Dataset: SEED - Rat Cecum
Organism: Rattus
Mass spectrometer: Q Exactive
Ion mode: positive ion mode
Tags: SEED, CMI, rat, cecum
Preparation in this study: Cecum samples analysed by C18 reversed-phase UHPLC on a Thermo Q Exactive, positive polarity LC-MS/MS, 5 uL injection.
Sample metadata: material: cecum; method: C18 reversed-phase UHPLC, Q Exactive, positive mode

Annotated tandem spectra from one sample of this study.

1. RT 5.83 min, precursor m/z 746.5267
[59.050, 100] "C3H7O+"
[75.959, 4]
[78.954, 4]
[81.934, 4]
[86.097, 4]
[103.075, 7] "C5H11O2+"
[117.091, 19] "C6H13O2+"
[131.071, 75] "C6H11O3+"
[245.746, 5]
[254.875, 4]
[414.695, 4]
[475.768, 5]
[497.869, 4]
[586.765, 4]
Best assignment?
Likely formula C36H72O14 ([M+NH4]+, ion C36H76NO14+). Class: Organooxygen compounds. Estimated probability 0.92.
Candidates for C36H72O14 [M+NH4]+, with the chance of each: CC(O)COC(C)COC(C)COC(C)COC(C)COC(C)COC(C)COC(C)COC(C)COC(C)COC(C)COCCC(=O)O 0.16; none of these 0.84

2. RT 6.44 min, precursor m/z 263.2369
[67.055, 34] "C5H7+"
[81.070, 60] "C6H9+"
[93.070, 19] "C7H9+"
[95.086, 61] "C7H11+"
[107.086, 16] "C8H11+"
[109.101, 38] "C8H13+"
[121.101, 28] "C9H13+"
[123.117, 19] "C9H15+"
[133.101, 17] "C10H13+"
[135.117, 22] "C10H15+"
[147.117, 16] "C11H15+"
[149.133, 19] "C11H17+"
[245.226, 40] "C18H29+"
[263.237, 100] "precursor"
Which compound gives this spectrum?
Composition C18H31O+; not identified further. Class: Fatty Acyls. Estimated probability 1.00.

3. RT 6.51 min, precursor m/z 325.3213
[59.036, 3]
[71.967, 4]
[78.926, 5]
[95.086, 6] "C7H11+"
[245.052, 4]
[254.285, 4] "C17H36N+"
[282.280, 19] "C18H36NO+"
[295.310, 100] "C19H39N2+"
[296.315, 6]
[308.294, 36] "C20H38NO+"
[325.321, 33] "precursor"
Which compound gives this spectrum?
Composition C20H41N2O+; not identified further. Estimated probability 0.99.

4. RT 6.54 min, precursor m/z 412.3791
[62.061, 10] "C2H8NO+"
[85.065, 9] "C5H9O+"
[102.092, 28] "C5H12NO+"
[123.117, 7] "C9H15+"
[125.163, 5]
[155.189, 7]
[230.965, 6]
[255.232, 76] "C16H31O2+"
[272.260, 7]
[312.290, 90] "C19H38NO2+"
[313.296, 11]
[412.379, 100] "precursor"
Identity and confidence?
Likely formula C25H49NO3 ([M+H]+, ion C25H50NO3+). Class: Fatty Acyls. Estimated probability 0.88.
Candidates for C25H49NO3 [M+H]+, with the chance of each: CCCCCCCCCCCCCC(=O)OCCN1C(C)(C)CC(O)CC1(C)C (in silico) 0.18; none of these 0.82

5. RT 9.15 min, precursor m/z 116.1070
[57.070, 6] "C4H9+"
[60.045, 20] "C2H6NO+"
[74.097, 90] "C4H12N+"
[74.938, 20]
[88.076, 4] "C4H10NO+"
[92.948, 5]
[116.107, 100] "precursor"
What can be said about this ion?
Composition C6H14NO+; not identified further. Class: Carboxylic acids and derivatives. Estimated probability 1.00.

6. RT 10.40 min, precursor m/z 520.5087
[53.944, 4]
[165.895, 5]
[177.054, 10]
[190.170, 7]
[200.170, 6]
[219.906, 5]
[252.269, 11] "C17H34N+"
[264.268, 100] "C18H34N+"
[265.273, 10]
[282.279, 8] "C18H36NO+"
[387.333, 6]
[434.403, 6]
[452.184, 6]
Identity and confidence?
ceramide; Cer 18:1;O2/16:0; C34H67NO3; [M+H-H2O]+. Double-bond positions are not determined.

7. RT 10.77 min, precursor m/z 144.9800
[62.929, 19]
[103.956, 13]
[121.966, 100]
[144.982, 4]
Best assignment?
Unknown.

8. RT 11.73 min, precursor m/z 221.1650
[87.977, 6]
[120.081, 3] "C8H10N+"
[136.112, 4] "C9H14N+"
[156.970, 5]
[162.103, 6]
[162.128, 25] "C11H16N+"
[221.165, 100] "precursor"
What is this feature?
Composition C13H21N2O+; not identified further. Estimated probability 0.94.
